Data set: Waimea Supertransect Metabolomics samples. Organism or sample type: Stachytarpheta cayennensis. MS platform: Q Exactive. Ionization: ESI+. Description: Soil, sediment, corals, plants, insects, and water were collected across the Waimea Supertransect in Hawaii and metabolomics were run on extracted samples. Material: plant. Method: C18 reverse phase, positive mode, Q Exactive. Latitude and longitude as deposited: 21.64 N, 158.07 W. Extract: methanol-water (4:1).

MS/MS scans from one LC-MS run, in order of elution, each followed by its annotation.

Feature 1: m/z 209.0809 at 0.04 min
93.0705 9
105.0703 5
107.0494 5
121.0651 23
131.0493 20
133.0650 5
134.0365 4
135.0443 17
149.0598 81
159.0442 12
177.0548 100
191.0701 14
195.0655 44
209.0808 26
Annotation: Composition C11H13O4+; not identified further. Confidence 1.00.
Fragment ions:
- 93.0705 C7H9+
- 105.0703 C8H9+
- 107.0494 C7H7O+
- 121.0651 C8H9O+ (loss of C3H4O3)
- 131.0493 C9H7O+ (loss of C2H6O3)
- 133.0650 C9H9O+ (loss of C2H4O3)
- 135.0443 C8H7O2+ (loss of C3H6O2)
- 149.0598 C9H9O2+ (loss of C2H4O2)
- 159.0442 C10H7O2+ (loss of CH6O2)
- 177.0548 C10H9O3+ (loss of CH4O)
- 191.0701 C11H11O3+ (loss of H2O)
- 195.0655 C10H11O4+ (loss of CH2)
- 209.0808 C11H13O4+ precursor

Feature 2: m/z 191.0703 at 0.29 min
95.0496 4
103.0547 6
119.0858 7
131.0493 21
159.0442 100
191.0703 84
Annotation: Composition C11H11O3+; not identified further. Confidence 1.00.
Fragment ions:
- 95.0496 C6H7O+ (loss of C5H4O2)
- 103.0547 C8H7+ (loss of C3H4O3)
- 119.0858 C9H11+ (loss of C2O3)
- 131.0493 C9H7O+ (loss of C2H4O2)
- 159.0442 C10H7O2+ (loss of CH4O)
- 191.0703 C11H11O3+ precursor

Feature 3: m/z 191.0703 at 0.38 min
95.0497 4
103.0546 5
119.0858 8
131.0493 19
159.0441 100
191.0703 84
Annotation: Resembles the [M+H-H2O]+ spectrum of Sinapyl alcohol (COc1cc(C=CCO)cc(OC)c1O, m/z 193.0859); the precursor differs by -H2. That gives C11H11O3+. Treat the relationship as a lead only.
Fragment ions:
- 95.0497 C6H7O+ (loss of C5H4O2)
- 103.0546 C8H7+ (loss of C3H4O3)
- 119.0858 C9H11+ (loss of C2O3)
- 131.0493 C9H7O+ (loss of C2H4O2)
- 159.0441 C10H7O2+ (loss of CH4O)
- 191.0703 C11H11O3+ precursor

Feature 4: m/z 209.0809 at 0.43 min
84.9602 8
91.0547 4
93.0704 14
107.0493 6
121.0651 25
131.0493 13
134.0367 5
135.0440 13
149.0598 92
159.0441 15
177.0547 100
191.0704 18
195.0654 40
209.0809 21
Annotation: Composition C11H13O4+; not identified further. Confidence 1.00.
Fragment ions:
- 91.0547 C7H7+
- 93.0704 C7H9+
- 107.0493 C7H7O+
- 121.0651 C8H9O+ (loss of C3H4O3)
- 131.0493 C9H7O+ (loss of C2H6O3)
- 135.0440 C8H7O2+ (loss of C3H6O2)
- 149.0598 C9H9O2+ (loss of C2H4O2)
- 159.0441 C10H7O2+ (loss of CH6O2)
- 177.0547 C10H9O3+ (loss of CH4O)
- 191.0704 C11H11O3+ (loss of H2O)
- 195.0654 C10H11O4+ (loss of CH2)
- 209.0809 C11H13O4+ precursor

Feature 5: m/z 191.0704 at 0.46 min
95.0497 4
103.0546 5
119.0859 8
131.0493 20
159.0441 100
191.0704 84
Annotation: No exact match. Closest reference: Sinapyl alcohol, COc1cc(C=CCO)cc(OC)c1O ([M+H-H2O]+ 193.0859), shifted by -2.0157 (-H2). Ion formula C11H11O3+. The scaffold is a hypothesis. May be an in-source fragment of 4.
Fragment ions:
- 95.0497 C6H7O+ (loss of C5H4O2)
- 103.0546 C8H7+ (loss of C3H4O3)
- 119.0859 C9H11+ (loss of C2O3)
- 131.0493 C9H7O+ (loss of C2H4O2)
- 159.0441 C10H7O2+ (loss of CH4O)
- 191.0704 C11H11O3+ precursor

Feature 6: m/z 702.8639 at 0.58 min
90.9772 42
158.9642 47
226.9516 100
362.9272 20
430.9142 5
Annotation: No annotation.

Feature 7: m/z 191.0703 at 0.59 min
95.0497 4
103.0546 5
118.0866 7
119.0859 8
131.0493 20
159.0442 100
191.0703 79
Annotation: Composition C11H11O3+; not identified further. Confidence 1.00.
Fragment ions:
- 95.0497 C6H7O+ (loss of C5H4O2)
- 103.0546 C8H7+ (loss of C3H4O3)
- 119.0859 C9H11+ (loss of C2O3)
- 131.0493 C9H7O+ (loss of C2H4O2)
- 159.0442 C10H7O2+ (loss of CH4O)
- 191.0703 C11H11O3+ precursor

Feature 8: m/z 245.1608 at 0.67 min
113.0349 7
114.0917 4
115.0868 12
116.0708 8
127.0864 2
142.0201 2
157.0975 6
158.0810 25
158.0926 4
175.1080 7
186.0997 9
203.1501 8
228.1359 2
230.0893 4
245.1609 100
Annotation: Ion C10H21N4O3+, likely [M+H]+ of C10H20N4O3; structure open. Class: Carboxylic acids and derivatives. Confidence 0.96.
Fragment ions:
- 113.0349 C4H5N2O2+
- 114.0917 C6H12NO+
- 115.0868 C5H11N2O+
- 116.0708 C5H10NO2+
- 127.0864 C6H11N2O+
- 157.0975 C7H13N2O2+ (loss of C3H8N2O)
- 158.0810 C7H12NO3+ (loss of C3H9N3)
- 158.0926 C6H12N3O2+ (loss of C4H9NO)
- 175.1080 C7H15N2O3+ (loss of C3H6N2)
- 203.1501 C8H19N4O2+ (loss of C2H2O)
- 228.1359 C10H18N3O3+ (loss of NH3)
- 245.1609 C10H21N4O3+ precursor
Candidates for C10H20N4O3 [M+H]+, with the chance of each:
- CC(=O)NC(CCCNC(=N)N(C)C)C(=O)O (in silico) (11%)
- CCNC(N)=NCCCC(NC(C)=O)C(=O)O (7%)
- CN=C(NC)NCCCC(NC(C)=O)C(=O)O (in silico) (4%)
- none of these (78%)

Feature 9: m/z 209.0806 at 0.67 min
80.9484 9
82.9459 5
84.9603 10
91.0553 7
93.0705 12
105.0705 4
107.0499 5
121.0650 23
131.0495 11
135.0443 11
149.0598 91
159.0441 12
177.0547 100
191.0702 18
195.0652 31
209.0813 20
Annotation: Composition C11H13O4+; not identified further. Confidence 1.00.
Fragment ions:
- 91.0553 C7H7+
- 93.0705 C7H9+
- 105.0705 C8H9+
- 107.0499 C7H7O+
- 121.0650 C8H9O+ (loss of C3H4O3)
- 131.0495 C9H7O+ (loss of C2H6O3)
- 135.0443 C8H7O2+ (loss of C3H6O2)
- 149.0598 C9H9O2+ (loss of C2H4O2)
- 159.0441 C10H7O2+ (loss of CH6O2)
- 177.0547 C10H9O3+ (loss of CH4O)
- 191.0702 C11H11O3+ (loss of H2O)
- 195.0652 C10H11O4+ (loss of CH2)
- 209.0813 C11H13O4+ precursor

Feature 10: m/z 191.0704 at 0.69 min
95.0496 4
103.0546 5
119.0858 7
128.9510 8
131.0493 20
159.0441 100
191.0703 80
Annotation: Composition C11H11O3+; not identified further. Confidence 1.00.
Fragment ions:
- 95.0496 C6H7O+ (loss of C5H4O2)
- 103.0546 C8H7+ (loss of C3H4O3)
- 119.0858 C9H11+ (loss of C2O3)
- 131.0493 C9H7O+ (loss of C2H4O2)
- 159.0441 C10H7O2+ (loss of CH4O)
- 191.0703 C11H11O3+ precursor

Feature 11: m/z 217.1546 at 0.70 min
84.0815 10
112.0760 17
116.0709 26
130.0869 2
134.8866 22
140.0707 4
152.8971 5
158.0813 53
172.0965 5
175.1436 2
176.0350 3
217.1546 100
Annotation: Composition C10H21N2O3+; not identified further. Confidence 1.00.
Fragment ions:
- 84.0815 C5H10N+
- 112.0760 C6H10NO+
- 116.0709 C5H10NO2+
- 130.0869 C6H12NO2+ (loss of C4H9NO)
- 140.0707 C7H10NO2+ (loss of C3H11NO)
- 158.0813 C7H12NO3+ (loss of C3H9N)
- 172.0965 C8H14NO3+ (loss of C2H7N)
- 175.1436 C8H19N2O2+ (loss of C2H2O)
- 217.1546 C10H21N2O3+ precursor

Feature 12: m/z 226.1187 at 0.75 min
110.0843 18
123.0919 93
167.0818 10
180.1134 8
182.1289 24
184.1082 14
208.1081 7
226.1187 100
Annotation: Ion C10H16N3O3+, likely [M+H]+ of C10H15N3O3; structure open. Class: Carboxylic acids and derivatives. Confidence 0.99.
Fragment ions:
- 123.0919 C7H11N2+
- 167.0818 C8H11N2O2+ (loss of C2H5NO)
- 180.1134 C9H14N3O+ (loss of CH2O2)
- 182.1289 C9H16N3O+ (loss of CO2)
- 184.1082 C8H14N3O2+ (loss of C2H2O)
- 208.1081 C10H14N3O2+ (loss of H2O)
- 226.1187 C10H16N3O3+ precursor
Candidates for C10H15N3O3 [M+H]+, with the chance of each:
- CC(=O)NC(Cc1cnc(C)n1C)C(=O)O (in silico) (14%)
- CC(=O)NC(Cc1c(C)ncn1C)C(=O)O (in silico) (3%)
- none of these (83%)

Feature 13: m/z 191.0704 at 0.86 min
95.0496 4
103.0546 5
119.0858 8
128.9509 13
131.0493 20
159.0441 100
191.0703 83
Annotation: Composition C11H11O3+; not identified further. Confidence 1.00.
Fragment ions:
- 95.0496 C6H7O+ (loss of C5H4O2)
- 103.0546 C8H7+ (loss of C3H4O3)
- 119.0858 C9H11+ (loss of C2O3)
- 131.0493 C9H7O+ (loss of C2H4O2)
- 159.0441 C10H7O2+ (loss of CH4O)
- 191.0703 C11H11O3+ precursor

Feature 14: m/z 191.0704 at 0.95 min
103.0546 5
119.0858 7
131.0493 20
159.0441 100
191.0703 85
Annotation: Composition C11H11O3+; not identified further. Confidence 1.00.
Fragment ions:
- 103.0546 C8H7+ (loss of C3H4O3)
- 119.0858 C9H11+ (loss of C2O3)
- 131.0493 C9H7O+ (loss of C2H4O2)
- 159.0441 C10H7O2+ (loss of CH4O)
- 191.0703 C11H11O3+ precursor

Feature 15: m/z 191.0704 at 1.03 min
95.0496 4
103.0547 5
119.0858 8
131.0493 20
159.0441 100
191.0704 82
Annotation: Composition C11H11O3+; not identified further. Confidence 1.00.
Fragment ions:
- 95.0496 C6H7O+ (loss of C5H4O2)
- 103.0547 C8H7+ (loss of C3H4O3)
- 119.0858 C9H11+ (loss of C2O3)
- 131.0493 C9H7O+ (loss of C2H4O2)
- 159.0441 C10H7O2+ (loss of CH4O)
- 191.0704 C11H11O3+ precursor

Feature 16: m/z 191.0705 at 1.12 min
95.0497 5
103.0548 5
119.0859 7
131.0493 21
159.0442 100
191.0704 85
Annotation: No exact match. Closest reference: Sinapyl alcohol, COc1cc(C=CCO)cc(OC)c1O ([M+H-H2O]+ 193.0859), shifted by -2.0157 (-H2). That gives C11H11O3+. The link is tentative.
Fragment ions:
- 95.0497 C6H7O+ (loss of C5H4O2)
- 103.0548 C8H7+ (loss of C3H4O3)
- 119.0859 C9H11+ (loss of C2O3)
- 131.0493 C9H7O+ (loss of C2H4O2)
- 159.0442 C10H7O2+ (loss of CH4O)
- 191.0704 C11H11O3+ precursor

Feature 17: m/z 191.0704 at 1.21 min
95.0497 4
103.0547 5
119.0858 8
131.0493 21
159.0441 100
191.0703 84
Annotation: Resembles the [M+H-H2O]+ spectrum of Sinapyl alcohol (COc1cc(C=CCO)cc(OC)c1O, m/z 193.0859); the precursor differs by -H2. Ion formula C11H11O3+. The link is tentative.
Fragment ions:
- 95.0497 C6H7O+ (loss of C5H4O2)
- 103.0547 C8H7+ (loss of C3H4O3)
- 119.0858 C9H11+ (loss of C2O3)
- 131.0493 C9H7O+ (loss of C2H4O2)
- 159.0441 C10H7O2+ (loss of CH4O)
- 191.0703 C11H11O3+ precursor

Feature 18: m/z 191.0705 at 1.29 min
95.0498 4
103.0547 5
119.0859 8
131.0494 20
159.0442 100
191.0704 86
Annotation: Level 3: related to the [M+H-H2O]+ ion of Sinapyl alcohol, COc1cc(C=CCO)cc(OC)c1O, with -H2 (-2.0157 Da). That gives C11H11O3+. The scaffold is a hypothesis.
Fragment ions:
- 95.0498 C6H7O+ (loss of C5H4O2)
- 103.0547 C8H7+ (loss of C3H4O3)
- 119.0859 C9H11+ (loss of C2O3)
- 131.0494 C9H7O+ (loss of C2H4O2)
- 159.0442 C10H7O2+ (loss of CH4O)
- 191.0704 C11H11O3+ precursor

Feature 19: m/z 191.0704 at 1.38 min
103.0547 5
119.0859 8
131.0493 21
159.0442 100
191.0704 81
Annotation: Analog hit: Sinapyl alcohol | COc1cc(C=CCO)cc(OC)c1O | [M+H-H2O]+ | delta -2.0157 | -H2. Ion formula C11H11O3+. The scaffold is a hypothesis.
Fragment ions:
- 103.0547 C8H7+ (loss of C3H4O3)
- 119.0859 C9H11+ (loss of C2O3)
- 131.0493 C9H7O+ (loss of C2H4O2)
- 159.0442 C10H7O2+ (loss of CH4O)
- 191.0704 C11H11O3+ precursor

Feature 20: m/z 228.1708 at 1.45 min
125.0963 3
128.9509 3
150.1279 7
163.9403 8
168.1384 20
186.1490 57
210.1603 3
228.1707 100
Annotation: Tentative composition C11H22N3O2+. Confidence 0.69.
Fragment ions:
- 125.0963 C8H13O+
- 150.1279 C10H16N+ (loss of CH6N2O2)
- 168.1384 C10H18NO+ (loss of CH4N2O)
- 186.1490 C10H20NO2+ (loss of CH2N2)
- 210.1603 C11H20N3O+ (loss of H2O)
- 228.1707 C11H22N3O2+ precursor

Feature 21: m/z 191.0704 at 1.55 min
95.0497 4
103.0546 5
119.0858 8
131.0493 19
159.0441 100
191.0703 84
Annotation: Level 3: related to the [M+H-H2O]+ ion of Sinapyl alcohol, COc1cc(C=CCO)cc(OC)c1O, with -H2 (-2.0157 Da). Ion formula C11H11O3+. The formula is firmer than the structure.
Fragment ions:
- 95.0497 C6H7O+ (loss of C5H4O2)
- 103.0546 C8H7+ (loss of C3H4O3)
- 119.0858 C9H11+ (loss of C2O3)
- 131.0493 C9H7O+ (loss of C2H4O2)
- 159.0441 C10H7O2+ (loss of CH4O)
- 191.0703 C11H11O3+ precursor

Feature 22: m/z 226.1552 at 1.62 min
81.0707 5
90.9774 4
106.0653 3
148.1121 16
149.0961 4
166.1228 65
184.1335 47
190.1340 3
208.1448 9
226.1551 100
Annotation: Composition C11H20N3O2+; not identified further. Confidence 0.91.
Fragment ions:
- 81.0707 C6H9+
- 106.0653 C7H8N+
- 148.1121 C10H14N+ (loss of CH6N2O2)
- 149.0961 C10H13O+ (loss of CH7N3O)
- 166.1228 C10H16NO+ (loss of CH4N2O)
- 184.1335 C10H18NO2+ (loss of CH2N2)
- 190.1340 C11H16N3+ (loss of 2 H2O)
- 208.1448 C11H18N3O+ (loss of H2O)
- 226.1551 C11H20N3O2+ precursor

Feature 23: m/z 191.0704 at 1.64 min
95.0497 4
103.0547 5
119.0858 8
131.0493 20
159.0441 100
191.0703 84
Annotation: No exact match. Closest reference: Sinapyl alcohol, COc1cc(C=CCO)cc(OC)c1O ([M+H-H2O]+ 193.0859), shifted by -2.0157 (-H2). Ion formula C11H11O3+. The scaffold is a hypothesis.
Fragment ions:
- 95.0497 C6H7O+ (loss of C5H4O2)
- 103.0547 C8H7+ (loss of C3H4O3)
- 119.0858 C9H11+ (loss of C2O3)
- 131.0493 C9H7O+ (loss of C2H4O2)
- 159.0441 C10H7O2+ (loss of CH4O)
- 191.0703 C11H11O3+ precursor

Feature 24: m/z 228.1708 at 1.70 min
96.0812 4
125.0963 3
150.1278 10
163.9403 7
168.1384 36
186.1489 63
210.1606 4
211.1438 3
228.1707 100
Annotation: Tentative composition C11H22N3O2+. Confidence 0.69.
Fragment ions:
- 96.0812 C6H10N+
- 125.0963 C8H13O+
- 150.1278 C10H16N+ (loss of CH6N2O2)
- 168.1384 C10H18NO+ (loss of CH4N2O)
- 186.1489 C10H20NO2+ (loss of CH2N2)
- 210.1606 C11H20N3O+ (loss of H2O)
- 211.1438 C11H19N2O2+ (loss of NH3)
- 228.1707 C11H22N3O2+ precursor

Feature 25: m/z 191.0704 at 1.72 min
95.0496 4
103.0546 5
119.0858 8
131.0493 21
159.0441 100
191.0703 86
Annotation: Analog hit: Sinapyl alcohol | COc1cc(C=CCO)cc(OC)c1O | [M+H-H2O]+ | delta -2.0157 | -H2. That gives C11H11O3+. The formula is firmer than the structure.
Fragment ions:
- 95.0496 C6H7O+ (loss of C5H4O2)
- 103.0546 C8H7+ (loss of C3H4O3)
- 119.0858 C9H11+ (loss of C2O3)
- 131.0493 C9H7O+ (loss of C2H4O2)
- 159.0441 C10H7O2+ (loss of CH4O)
- 191.0703 C11H11O3+ precursor
